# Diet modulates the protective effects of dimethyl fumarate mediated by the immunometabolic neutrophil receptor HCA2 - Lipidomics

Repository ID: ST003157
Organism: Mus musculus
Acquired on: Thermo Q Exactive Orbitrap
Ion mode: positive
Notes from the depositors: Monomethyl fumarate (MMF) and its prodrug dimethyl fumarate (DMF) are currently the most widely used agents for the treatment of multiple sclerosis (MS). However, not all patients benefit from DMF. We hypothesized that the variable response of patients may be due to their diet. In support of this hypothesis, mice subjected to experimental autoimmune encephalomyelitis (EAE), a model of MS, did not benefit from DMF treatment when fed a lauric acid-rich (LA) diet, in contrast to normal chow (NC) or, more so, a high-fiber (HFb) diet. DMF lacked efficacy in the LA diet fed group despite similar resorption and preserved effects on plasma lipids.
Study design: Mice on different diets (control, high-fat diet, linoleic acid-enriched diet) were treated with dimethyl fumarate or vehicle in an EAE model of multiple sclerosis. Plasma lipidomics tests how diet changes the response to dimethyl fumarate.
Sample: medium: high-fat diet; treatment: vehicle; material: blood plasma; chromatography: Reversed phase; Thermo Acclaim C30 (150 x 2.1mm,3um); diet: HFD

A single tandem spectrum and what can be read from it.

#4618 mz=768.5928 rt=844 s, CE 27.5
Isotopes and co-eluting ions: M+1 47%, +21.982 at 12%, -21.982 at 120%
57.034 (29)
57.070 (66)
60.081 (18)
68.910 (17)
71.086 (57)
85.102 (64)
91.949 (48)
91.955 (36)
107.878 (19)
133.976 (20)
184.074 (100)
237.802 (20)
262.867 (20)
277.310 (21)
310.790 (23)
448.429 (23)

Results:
4618 (768.5928): Level 3: PC O-36:4 | C44H82NO7P | [M+H]+. Sum composition; the individual chains are not resolved.
Fragment ions: 184.074 C5H15NO4P+; 85.102 C6H13+; 71.086 C5H11+; 60.081 C3H10N+; 57.070 C4H9+; 57.034 C3H5O+
